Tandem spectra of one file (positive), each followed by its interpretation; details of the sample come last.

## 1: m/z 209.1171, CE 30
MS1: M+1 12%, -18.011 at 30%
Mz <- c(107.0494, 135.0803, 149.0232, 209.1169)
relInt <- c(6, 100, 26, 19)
ion <- c("C7H7O+ loss of C5H10O2", "C9H11O+ loss of C3H6O2", NA, "precursor")
Best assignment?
Ion formula C12H17O3+; adduct and structure open. Possibly formed in the source. Confidence 0.99. RT = 238 s

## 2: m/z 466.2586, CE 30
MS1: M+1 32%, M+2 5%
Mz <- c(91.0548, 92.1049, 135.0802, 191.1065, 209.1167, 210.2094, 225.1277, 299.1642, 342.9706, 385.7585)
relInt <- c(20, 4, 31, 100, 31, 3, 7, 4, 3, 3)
ion <- c("C7H7+", NA, "C9H11O+", "C12H15O2+", NA, NA, "C16H17O+", "C19H23O3+ loss of C9H13NO2", NA, NA)
Which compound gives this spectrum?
C28H36NO5+; most likely C28H32O5 as [M+NH4]+. No structure assigned. Class: Benzene and substituted derivatives. Confidence 0.93. RT = 242 s.
Ranked candidates for C28H32O5 [M+NH4]+: CC(C)(c1ccc(OCC(O)COCc2ccccc2)cc1)c1ccc(OCC2CO2)cc1 (in silico), p=0.19; not listed, p=0.81

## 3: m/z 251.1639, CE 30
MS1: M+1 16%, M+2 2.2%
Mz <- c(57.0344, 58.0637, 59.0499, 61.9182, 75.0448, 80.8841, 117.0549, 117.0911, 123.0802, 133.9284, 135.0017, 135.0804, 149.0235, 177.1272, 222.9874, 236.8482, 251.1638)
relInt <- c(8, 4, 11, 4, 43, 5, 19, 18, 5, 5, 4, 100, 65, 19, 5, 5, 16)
ion <- c("C3H5O+ loss of C12H18O2", NA, "C3H7O+ loss of C12H16O2", NA, "C3H7O2+ loss of C12H16O", NA, "C5H9O3+ loss of C10H14", "C6H13O2+ loss of C9H10O", "C8H11O+ loss of C7H12O2", NA, NA, "C9H11O+ loss of C6H12O2", NA, "C12H17O+ loss of C3H6O2", NA, NA, "precursor")
Which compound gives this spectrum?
Ion formula C15H23O3+; adduct and structure open. Possibly formed in the source. Confidence 0.99. RT = 246 s

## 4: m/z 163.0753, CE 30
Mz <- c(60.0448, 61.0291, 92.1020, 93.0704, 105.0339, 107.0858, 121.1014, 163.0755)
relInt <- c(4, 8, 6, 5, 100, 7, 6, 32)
ion <- c(NA, "C2H5O2+ loss of C8H6", NA, "C7H9+ loss of C3H2O2", "C7H5O+ loss of C3H6O", "C8H11+ loss of C2O2", NA, "precursor")
What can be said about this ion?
Ion formula C10H11O2+; adduct and structure open. Confidence 1.00. RT = 252 s.
Ranked candidates for C10H10O2 [M+H]+: Allyl benzoate, C=CCOC(=O)c1ccccc1, p=0.38; Benzoylacetone, CC(=O)CC(=O)c1ccccc1, p=0.10; cyclopropyl benzoate, O=C(OC1CC1)c1ccccc1, p=0.06; not listed, p=0.46

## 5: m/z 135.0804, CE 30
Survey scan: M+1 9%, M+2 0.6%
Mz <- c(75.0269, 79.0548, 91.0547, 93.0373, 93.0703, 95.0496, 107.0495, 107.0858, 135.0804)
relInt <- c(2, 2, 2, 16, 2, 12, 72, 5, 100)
ion <- c(NA, NA, NA, NA, NA, "C6H7O+ loss of C3H4", "C7H7O+ loss of C2H4", "C8H11+ loss of CO", "precursor")
Best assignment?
Ion formula C9H11O+; adduct and structure open. Class: Phenol ethers. Confidence 1.00. RT = 255 s

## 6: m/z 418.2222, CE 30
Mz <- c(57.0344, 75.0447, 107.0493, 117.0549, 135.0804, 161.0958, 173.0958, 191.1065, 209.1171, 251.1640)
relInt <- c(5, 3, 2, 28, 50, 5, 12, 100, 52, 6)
ion <- c("C3H5O+", NA, NA, "C5H9O3+", "C9H11O+", "C11H13O+", "C12H13O+", "C12H15O2+", "C12H17O3+", "C15H23O3+ loss of C8H9NO3")
What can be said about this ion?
C23H32NO6+; most likely C23H28O6 as [M+NH4]+. No structure assigned. Class: Benzene and substituted derivatives. Confidence 0.99. RT = 258 s.
Ranked candidates for C23H28O6 [M+NH4]+: CC(=O)OCC(O)COc1ccc(C(C)(C)c2ccc(OCC3CO3)cc2)cc1, p=0.48; CC(=O)OC(CO)COc1ccc(C(C)(C)c2ccc(OCC3CO3)cc2)cc1 (in silico), p=0.05; not listed, p=0.47

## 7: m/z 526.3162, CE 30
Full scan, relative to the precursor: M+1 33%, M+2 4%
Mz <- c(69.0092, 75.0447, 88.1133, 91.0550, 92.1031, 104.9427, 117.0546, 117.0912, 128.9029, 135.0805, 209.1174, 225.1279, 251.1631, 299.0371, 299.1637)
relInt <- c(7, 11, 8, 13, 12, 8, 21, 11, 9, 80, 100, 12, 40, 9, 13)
ion <- c(NA, "C3H7O2+", NA, "C7H7+", NA, NA, "C5H9O3+", "C6H13O2+", NA, "C9H11O+", "C12H17O3+", "C16H17O+", NA, NA, NA)
Identity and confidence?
C31H44NO6+; most likely C31H40O6 as [M+NH4]+. No structure assigned. Class: Benzene and substituted derivatives. Confidence 0.93. RT = 275 s.
Ranked candidates for C31H40O6 [M+NH4]+: CC(C)OCC(O)COc1ccc(C(C)(C)c2ccc(OCC(O)COCc3ccccc3)cc2)cc1 (in silico), p=0.21; not listed, p=0.79

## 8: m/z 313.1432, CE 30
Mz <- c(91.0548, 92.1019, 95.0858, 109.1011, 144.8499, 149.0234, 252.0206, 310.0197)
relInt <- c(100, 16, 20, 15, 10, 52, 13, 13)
ion <- c("C7H7+", NA, "C7H11+", "C8H13+", NA, "C8H5O3+ loss of C11H16O", NA, NA)
Best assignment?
Benzyl butyl phthalate, CCCCOC(=O)c1ccccc1C(=O)OCc1ccccc1 or a close isomer (C19H20O4, [M+H]+). Class: Benzene and substituted derivatives. Confidence 0.90. RT = 277 s.
Ranked candidates for C19H20O4 [M+H]+: Benzyl butyl phthalate, CCCCOC(=O)c1ccccc1C(=O)OCc1ccccc1, p=0.90; not listed, p=0.10

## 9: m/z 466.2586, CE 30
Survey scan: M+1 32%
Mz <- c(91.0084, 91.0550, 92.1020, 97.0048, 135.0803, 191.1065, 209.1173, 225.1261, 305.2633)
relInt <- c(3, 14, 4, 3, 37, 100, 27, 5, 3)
ion <- c(NA, "C7H7+", NA, NA, "C9H11O+", "C12H15O2+", "C12H17O3+", NA, NA)
Identity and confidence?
C28H36NO5+; most likely C28H32O5 as [M+NH4]+. No structure assigned. Class: Benzene and substituted derivatives. Confidence 0.93. RT = 278 s.
Ranked candidates for C28H32O5 [M+NH4]+: CC(C)(c1ccc(OCC(O)COCc2ccccc2)cc1)c1ccc(OCC2CO2)cc1 (in silico), p=0.19; not listed, p=0.81

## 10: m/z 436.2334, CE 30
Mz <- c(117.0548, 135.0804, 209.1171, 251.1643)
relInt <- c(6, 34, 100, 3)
ion <- c("C5H9O3+", "C9H11O+", "C12H17O3+", NA)
Identity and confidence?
C23H34NO7+; most likely C23H30O7 as [M+NH4]+. No structure assigned. Class: Benzene and substituted derivatives. Confidence 0.96. RT = 279 s.
Ranked candidates for C23H30O7 [M+NH4]+: CC(=O)OCC(O)COc1ccc(C(C)(C)c2ccc(OCC(O)CO)cc2)cc1 (in silico), p=0.20; CC(=O)OC(CO)COc1ccc(C(C)(C)c2ccc(OCC(O)CO)cc2)cc1 (in silico), p=0.04; not listed, p=0.76

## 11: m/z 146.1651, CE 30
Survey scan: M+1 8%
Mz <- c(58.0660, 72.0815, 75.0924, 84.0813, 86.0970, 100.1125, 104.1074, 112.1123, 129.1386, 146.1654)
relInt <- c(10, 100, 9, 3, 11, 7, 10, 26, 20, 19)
ion <- c("C3H8N+ loss of C4H12N2", "C4H10N+ from *CCCCN", "C3H11N2+ loss of C4H9N", NA, NA, NA, NA, NA, "C7H17N2+ loss of NH3", "precursor")
Identity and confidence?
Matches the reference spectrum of spermidine. Formula C7H19N3, ion [M+H]+, structure NCCCCNCCCN. Class: Organic nitrogen compounds > Organonitrogen compounds. RT = 288 s

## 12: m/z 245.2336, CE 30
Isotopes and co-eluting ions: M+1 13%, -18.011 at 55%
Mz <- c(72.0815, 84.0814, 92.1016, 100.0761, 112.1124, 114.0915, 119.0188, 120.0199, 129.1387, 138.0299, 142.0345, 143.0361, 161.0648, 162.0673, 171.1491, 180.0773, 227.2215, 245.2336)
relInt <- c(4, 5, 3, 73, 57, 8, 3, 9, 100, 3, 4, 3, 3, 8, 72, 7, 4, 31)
ion <- c("C4H10N+ loss of C8H19N3O", "C5H10N+ loss of C7H19N3O", NA, "C5H10NO+ from *CCCNC(C)=O", "C7H14N+ loss of C5H15N3O", NA, NA, NA, "C7H17N2+ from *CCCCNCCCN", NA, NA, NA, NA, NA, "C9H19N2O+ from *CCCCNCCCNC(C)=O", NA, NA, "precursor")
Annotation?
C12H28N4O, seen as [M+H]+. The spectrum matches N1-acetylspermine, CC(=O)NCCCNCCCCNCCCN (MSI level 2). Belongs to Organic acids and derivatives / Carboxylic acids and derivatives. RT = 289 s

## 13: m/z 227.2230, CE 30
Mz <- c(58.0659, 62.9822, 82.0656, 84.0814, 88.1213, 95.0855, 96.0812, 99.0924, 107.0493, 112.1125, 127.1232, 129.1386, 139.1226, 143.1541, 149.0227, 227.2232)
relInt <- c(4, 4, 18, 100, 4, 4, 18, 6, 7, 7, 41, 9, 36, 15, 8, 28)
ion <- c("C3H8N+ loss of C9H19N3", NA, "C5H8N+ loss of C7H19N3", "C5H10N+ loss of C7H17N3", NA, "C7H11+ loss of C5H16N4", "C6H10N+ loss of C6H17N3", "C5H11N2+ loss of C7H16N2", NA, "C7H14N+ loss of C5H13N3", "C7H15N2+ loss of C5H12N2", "C7H17N2+ loss of C5H10N2", "C8H15N2+ loss of C4H12N2", "C8H19N2+ loss of C4H8N2", NA, "precursor")
What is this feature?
C12H27N4+; most likely C12H26N4 as [M+H]+. No structure assigned. Confidence 0.96. RT = 289 s.
Ranked candidates for C12H26N4 [M+H]+: 1,5,9,13-tetrazacyclohexadec-13-ene, C1=NCCCNCCCNCCCNCC1, p=0.28; 2-[4-(1,3-diazinan-2-yl)butyl]-1,3-diazinane, C1CNC(CCCCC2NCCCN2)NC1, p=0.06; 1,4,8,11-tetrazabicyclo[6.6.2]hexadecane, C1CNCCN2CCCNCCN(C1)CC2, p=0.05; 1-[4-(1,3-diazinan-2-yl)butyl]-1,3-diazinane, C1CNC(CCCCN2CCCNC2)NC1, p=0.03; not listed, p=0.58

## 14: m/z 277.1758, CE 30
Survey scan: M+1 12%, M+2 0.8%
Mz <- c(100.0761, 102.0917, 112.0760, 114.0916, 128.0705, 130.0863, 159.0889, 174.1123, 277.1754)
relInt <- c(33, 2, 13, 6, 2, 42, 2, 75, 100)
ion <- c("C5H10NO+ loss of C7H15NO4", NA, "C6H10NO+ loss of C6H15NO4", "C6H12NO+ loss of C6H13NO4", NA, "C6H12NO2+ loss of C6H13NO3", NA, "C8H16NO3+ loss of C4H9NO2", "precursor")
What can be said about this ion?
C12H25N2O5+; most likely C12H24N2O5 as [M+H]+. No structure assigned. Class: Oxazinanes. Confidence 0.92. RT = 290 s.
Ranked candidates for C12H24N2O5 [M+H]+: [O-][N+]1(CCOCC[N+]2([O-])CCOCC2)CCOCC1 (in silico), p=0.15; 4-[2-(2-morpholin-4-yloxyethoxy)ethoxy]morpholine, C(CON1CCOCC1)OCCON1CCOCC1, p=0.04; not listed, p=0.81

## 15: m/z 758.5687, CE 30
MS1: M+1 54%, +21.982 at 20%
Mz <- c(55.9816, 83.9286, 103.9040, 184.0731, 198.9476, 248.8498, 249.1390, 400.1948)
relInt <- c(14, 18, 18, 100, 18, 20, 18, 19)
ion <- c(NA, NA, NA, "C5H15NO4P+", NA, NA, NA, NA)
Best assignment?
Level 3: PC 34:2 | C42H80NO8P | [M+H]+. RT = 291 s

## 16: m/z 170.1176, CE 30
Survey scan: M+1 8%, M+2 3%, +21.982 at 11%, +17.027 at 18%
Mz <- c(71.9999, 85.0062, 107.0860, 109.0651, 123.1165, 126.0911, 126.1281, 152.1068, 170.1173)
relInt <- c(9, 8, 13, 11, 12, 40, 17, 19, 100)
ion <- c(NA, NA, "C8H11+ loss of CH5NO2", "C7H9O+ loss of C2H7NO", NA, "C7H12NO+ loss of C2H4O", "C8H16N+ loss of CO2", "C9H14NO+ loss of H2O", "precursor")
What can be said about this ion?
Ion formula C9H16NO2+; adduct and structure open. Confidence 0.99. RT = 299 s

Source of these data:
Source: Homo sapiens
Mass spectrometer: Thermo Q Exactive Orbitrap
Sample: extract: MeOH:MeCN:H2O (5:3:2); material: cultured CD34+-derived reticulocytes; method: lipidomics, positive mode
Dataset: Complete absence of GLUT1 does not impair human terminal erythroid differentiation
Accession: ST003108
